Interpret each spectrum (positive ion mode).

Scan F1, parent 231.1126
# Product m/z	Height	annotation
115.0547	0.03
117.0568	0.02
118.0676	0.04
130.0654	0.26	C9H8N+ indolylmethyl (quinolinium)
131.0704	0.03
143.0728	0.49	C10H9N+•
144.0783	0.08
146.0597	0.10	C9H8NO+ loss of C4H7NO
154.0640	0.15
155.0671	0.03
156.0806	0.11	C11H10N+ loss of C2H5NO2
157.0886	0.21	C11H11N+•
158.0955	1.00	C11H12N+ loss of C2H3NO2
159.0973	0.13
167.0729	0.04
168.0807	0.26	C12H10N+ loss of CH5NO2
169.0842	0.07
172.0758	0.03
181.0958	0.04
188.0685	0.04
196.0796	0.03
214.0874	0.03
231.1134	0.02	C13H15N2O2+ (precursor)
Annotation: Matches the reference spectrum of Tetrahydroharman-3-carboxylic acid. Formula C13H14N2O2, ion [M+H]+, structure CC1NC(C(=O)O)Cc2c1[nH]c1ccccc21. RT 2.6 min.

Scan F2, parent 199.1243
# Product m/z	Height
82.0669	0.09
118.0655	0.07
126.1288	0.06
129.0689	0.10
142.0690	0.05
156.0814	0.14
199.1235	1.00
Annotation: Unknown. RT 3.3 min.

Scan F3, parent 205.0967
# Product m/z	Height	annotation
91.0545	0.05	C7H7+
115.0540	0.17	C9H7+ loss of C2H6N2O2
116.0578	0.02
117.0584	0.12
118.0650	0.83	C8H8N+ loss of C3H5NO2
119.0683	0.07
130.0647	0.17	C9H8N+ indolylmethyl (quinolinium)
131.0701	0.02
132.0805	0.29	C9H10N+ loss of C2H3NO2
133.0830	0.03
142.0649	0.22	C10H8N+ loss of CH5NO2
143.0725	0.48	C10H9N+•
144.0801	0.46	C10H10N+ loss of CH3NO2
145.0833	0.04
146.0598	1.00	C9H8NO+ loss of C2H5NO
147.0629	0.08
155.0603	0.03
159.0914	0.16	C10H11N2+ tryptophan immonium
160.0770	0.03
170.0598	0.19	C11H8NO+ loss of H2O + NH3
188.0704	0.16	C11H10NO2+ loss of NH3
Annotation: C11H12N2O2, seen as [M+H]+. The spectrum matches Tryptophan, NC(Cc1c[nH]c2ccccc12)C(=O)O (MSI level 2). Class: Indoles and derivatives. RT 0.9 min.

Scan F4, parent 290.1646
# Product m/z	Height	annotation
102.0931	0.04
129.0695	0.11	C10H9+
130.0650	1.00	C9H8N+
131.0646	0.09
143.0805	0.06
144.0809	0.63	C10H10N+
145.0806	0.05
156.0815	0.21	C11H10N+
202.1057	0.07
258.1135	0.08
273.1377	0.13	C19H17N2+ loss of NH3
Annotation: Likely formula C19H19N3 ([M+H]+, ion C19H20N3+). Class: Indoles and derivatives. RT 4.5 min.

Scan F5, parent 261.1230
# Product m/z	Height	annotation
86.0603	0.13
103.0541	0.09	C8H7+
114.0549	0.21	C5H8NO2+
116.0710	0.03
120.0806	1.00	C8H10N+
121.0839	0.08
131.0488	0.04	C9H7O+
141.0661	0.02
169.0609	0.07
170.0683	0.70	C7H10N2O3+•
170.0964	0.10
171.0716	0.06
233.1289	0.06	C13H17N2O2+ loss of CO
261.1228	0.20	C14H17N2O3+ (precursor)
Annotation: [M+H]+ of C14H16N2O3. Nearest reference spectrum cyclo(Phe-4-Hyp), O=C1NC(Cc2ccccc2)C(=O)N2CC(O)CC12; the fit is partial, so an isomer is as likely. (Carboxylic acids and derivatives). RT 3.0 min.

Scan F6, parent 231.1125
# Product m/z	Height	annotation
128.0620	0.05
129.0697	0.18	C10H9+
130.0724	0.03
142.0651	0.02	C10H8N+ loss of C3H7NO2
144.0817	0.02	C10H10N+ loss of C3H5NO2
154.0645	0.02	C11H8N+ loss of C2H7NO2
155.0703	0.03
156.0808	0.72	C11H10N+ loss of C2H5NO2
157.0838	0.08
167.0723	0.07
168.0810	0.22	C12H10N+ loss of CH5NO2
169.0844	0.03
183.0914	0.07
184.0754	1.00	C12H10NO+ loss of CH5NO
185.0783	0.11
196.0751	0.06	C13H10NO+ loss of H2O + NH3
202.0860	0.36	C12H12NO2+ loss of CH3N
203.0893	0.04
214.0861	0.04	C13H12NO2+ loss of NH3
Annotation: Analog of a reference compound (COC(=O)C1(C)NCCc2c1[nH]c1ccccc21); mass difference -14.0157, -CH2. 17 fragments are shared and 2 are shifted. That gives C13H14N2O2 ([M+H]+). Suggests one CH2 fewer (demethylated form or lower homolog). Treat the relationship as a lead only. RT 3.0 min.

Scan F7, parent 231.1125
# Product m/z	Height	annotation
117.0593	0.02
117.0692	0.02	C9H9+
118.0652	0.04	C8H8N+
130.0653	0.18	C9H8N+ indolylmethyl (quinolinium)
131.0695	0.02
143.0727	0.50	C10H9N+•
144.0791	0.12
146.0599	0.08	C9H8NO+ loss of C4H7NO
154.0660	0.15	C11H8N+ loss of C2H7NO2
155.0717	0.03
156.0806	0.11	C11H10N+ loss of C2H5NO2
157.0876	0.17	C11H11N+•
158.0965	1.00	C11H12N+ loss of C2H3NO2
159.1000	0.09
167.0728	0.03
168.0807	0.33	C12H10N+ loss of CH5NO2
169.0856	0.06
170.0601	0.03
170.0961	0.03	C12H12N+ loss of CH3NO2
172.0771	0.02
188.0683	0.02
196.0749	0.03	C13H10NO+ loss of H2O + NH3
214.0849	0.03
Annotation: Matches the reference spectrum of Tetrahydroharman-3-carboxylic acid. Formula C13H14N2O2, ion [M+H]+, structure CC1NC(C(=O)O)Cc2c1[nH]c1ccccc21. (Harmala alkaloids). RT 1.9 min.

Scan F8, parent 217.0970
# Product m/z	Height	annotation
115.0539	0.12	C9H7+
116.0549	0.04
140.0502	0.05	C10H6N+ loss of C2H7NO2
142.0654	0.42	C10H8N+ loss of C2H5NO2
143.0676	0.06
160.0725	0.02
170.0600	1.00	C11H8NO+ loss of CH5NO
171.0637	0.09
188.0704	0.30	C11H10NO2+ loss of CH3N
Annotation: Likely formula C12H12N2O2 ([M+H]+, ion C12H13N2O2+). RT 2.6 min.
Ranked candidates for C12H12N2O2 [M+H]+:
  2,3,4,5-tetrahydro-1H-pyrido[4,3-b]indole-6-carboxylic acid, O=C(O)c1cccc2c3c([nH]c12)CCNC3 (10%)
  other (90%)

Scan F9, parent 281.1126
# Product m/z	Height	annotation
88.0393	0.03	C3H6NO2+
91.0541	0.05	C7H7+ benzyl/tropylium
103.0542	0.08	C8H7+
120.0806	1.00	C8H10N+ phenylalanine immonium
121.0837	0.08
130.0656	0.07	C9H8N+
131.0488	0.05	C9H7O+
136.0620	0.04
144.0787	0.03
149.0604	0.05	C9H9O2+
162.0393	0.02
166.0856	0.19	C9H12NO2+
172.0747	0.05	C11H10NO+
175.0866	0.17	C10H11N2O+
182.0592	0.07	C12H8NO+ loss of CH9NO4
190.0853	0.03
200.0702	0.15	C12H10NO2+ loss of CH7NO3
201.0746	0.02
235.1083	0.03	C12H15N2O3+ loss of CH2O2
Annotation: C13H16N2O5, seen as [M+H]+. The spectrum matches Asp-Phe, NC(CC(=O)O)C(=O)NC(Cc1ccccc1)C(=O)O (MSI level 2). Compound class: Organic acids and derivatives / Carboxylic acids and derivatives. RT 1.0 min.

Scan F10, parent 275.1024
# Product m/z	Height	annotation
118.0652	0.06	C8H8N+
128.0621	0.02
129.0695	0.10	C10H9+
130.0656	0.07	C9H8N+
142.0657	0.02
154.0647	0.03
155.0716	0.02
156.0805	0.54	C11H10N+
157.0840	0.06
159.0914	0.15	C10H11N2+
166.0650	0.03
167.0701	0.02
168.0805	0.14	C12H10N+
170.0610	0.04
183.0921	0.05	C12H11N2+ loss of C2H4O4
184.0754	1.00	C12H10NO+ loss of C2H5NO3
185.0789	0.13
185.1060	0.03
188.0697	0.02
194.0600	0.04	C13H8NO+ loss of CH7NO3
198.0540	0.04
202.0859	0.48	C12H12NO2+ loss of C2H3NO2
203.0888	0.05
212.0700	0.06	C13H10NO2+ loss of CH5NO2
240.0658	0.05	C14H10NO3+ loss of H2O + NH3
Annotation: Level 4: C14H14N2O4 | [M+H]+. RT 3.0 min.

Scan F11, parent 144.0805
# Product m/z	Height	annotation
89.0392	0.05	C7H5+ loss of C3H5N
90.0460	0.03
91.0546	0.21	C7H7+ loss of C3H3N
92.0573	0.02
102.0464	0.01
103.0543	0.08	C8H7+ loss of C2H3N
104.0530	0.02
115.0542	0.66	C9H7+ loss of CH3N
116.0594	0.16
117.0591	0.49
118.0635	0.07
126.0459	0.02
127.0538	0.08	C10H7+ loss of NH3
128.0509	0.09
129.0544	0.03
142.0646	0.17
144.0799	1.00	C10H10N+ (precursor)
Annotation: Composition C10H10N+; not identified further. RT 1.1 min.

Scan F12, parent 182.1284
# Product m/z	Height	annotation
70.0668	0.02
96.0563	0.02
97.0877	0.03
112.1129	0.04	C7H14N+ loss of C2H2N2O
124.0501	0.84	C5H6N3O+ loss of C4H10
125.0538	0.10
126.0670	0.17	C5H8N3O+ loss of C4H8
127.0701	0.02
138.0627	0.04
139.0734	1.00	C6H9N3O+•
140.0792	0.12
152.0817	0.04
182.1292	0.27	C9H16N3O+ (precursor)
Annotation: Likely formula C9H15N3O ([M+H]+, ion C9H16N3O+). RT 3.2 min.

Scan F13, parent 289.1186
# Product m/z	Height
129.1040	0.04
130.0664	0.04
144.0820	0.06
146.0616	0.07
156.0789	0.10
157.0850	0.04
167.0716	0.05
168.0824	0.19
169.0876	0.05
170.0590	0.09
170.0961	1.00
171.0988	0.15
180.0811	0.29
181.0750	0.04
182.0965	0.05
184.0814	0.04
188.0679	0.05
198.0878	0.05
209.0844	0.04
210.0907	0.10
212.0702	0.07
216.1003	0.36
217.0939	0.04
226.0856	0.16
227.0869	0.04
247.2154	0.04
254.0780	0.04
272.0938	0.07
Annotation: Unassigned. RT 2.7 min.

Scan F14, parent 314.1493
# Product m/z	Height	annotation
129.0713	0.10
130.0669	0.06
144.0805	0.34	C10H10N+
149.0614	0.06
156.0440	0.05	C10H6NO+
156.0814	1.00	C11H10N+
157.0848	0.15
158.0935	0.05
168.0816	0.23	C12H10N+
169.0803	0.04
185.1078	0.05	C12H13N2+
285.1259	0.11
297.1253	0.09
312.1873	0.04
Annotation: Likely formula C17H19N3O3 ([M+H]+, ion C17H20N3O3+). RT 3.3 min.
Ranked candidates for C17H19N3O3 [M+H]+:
  CC1c2[nH]c3ccccc3c2CC2C(=O)N(CCO)CC(=O)N21 (21%)
  other (79%)

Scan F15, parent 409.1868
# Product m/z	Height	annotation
132.0798	0.03
144.0806	0.05	C10H10N+
146.0596	0.23	C9H8NO+
147.0624	0.02
159.0909	0.05	C10H11N2+
188.0703	1.00	C11H10NO2+
189.0736	0.13
205.0968	0.20	C11H13N2O2+
206.0991	0.03
Annotation: Composition C22H25N4O4+; not identified further. Class: Indoles and derivatives. RT 0.9 min.
Ranked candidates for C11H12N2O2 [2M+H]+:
  Tryptophan, NC(Cc1c[nH]c2ccccc12)C(=O)O (30%)
  other (70%)

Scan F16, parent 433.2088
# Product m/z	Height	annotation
144.0799	0.04	C10H10N+
146.0592	0.20	C9H8NO+
147.0633	0.03
159.0913	0.05	C10H11N2+
188.0703	1.00	C11H10NO2+
189.0732	0.15
205.0966	0.24	C11H13N2O2+
206.1002	0.03
229.1561	0.02
Annotation: Likely formula C21H28N4O6 ([M+H]+, ion C21H29N4O6+). RT 1.0 min.

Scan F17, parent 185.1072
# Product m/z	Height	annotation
115.0547	0.11	C9H7+ loss of C3H6N2
117.0706	0.06	C9H9+ loss of C3H4N2
124.0499	0.03
128.0485	0.03
129.0705	0.02
130.0648	0.06	C9H8N+ loss of C3H5N
141.0707	0.05	C11H9+ loss of CH4N2
142.0653	0.14	C10H8N+ loss of C2H5N
143.0723	0.18	C10H9N+•
144.0803	1.00	C10H10N+ loss of C2H3N
145.0846	0.10
156.0809	0.05	C11H10N+ loss of CH3N
158.0974	0.04
167.0730	0.23	C12H9N+•
168.0804	0.32	C12H10N+ loss of NH3
169.0765	0.23	C11H9N2+ loss of CH4
170.0835	0.24	C11H10N2+•
171.0837	0.03
183.0912	0.03
185.1071	0.89	C12H13N2+ (precursor)
Annotation: Composition C12H13N2+; not identified further. Class: Harmala alkaloids. RT 3.3 min.

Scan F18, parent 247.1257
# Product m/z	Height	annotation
117.0698	0.03
128.0607	0.02
129.0679	0.02
143.0752	0.05
144.0804	1.00	C10H10N+
145.0826	0.09
155.0721	0.05
156.0798	0.03
157.0874	0.02
158.0937	0.04
167.0729	0.07
168.0800	0.28	C12H10N+ loss of C2H9NS
169.0871	0.13
170.0958	0.33	C12H12N+ loss of C2H7NS
171.0993	0.04
182.0961	0.23	C13H12N+ loss of CH7NS
183.1006	0.04
230.0977	0.07
Annotation: Likely formula C14H18N2S ([M+H]+, ion C14H19N2S+). Class: Harmala alkaloids. RT 4.0 min.
Ranked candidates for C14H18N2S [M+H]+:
  CSCCC1NCCc2c1[nH]c1ccccc21 (in silico) (15%)
  other (85%)

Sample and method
Source given for the study: food metagenome
Acquired on: maXis
Method: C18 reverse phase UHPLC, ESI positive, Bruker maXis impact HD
Setting: liquid
Material: Fish_sauce_bagoong
Food category: food_source_complex
Extract: ethanol-water (9:1)
Dataset: GFOP - Food - Beverage - Data set 1
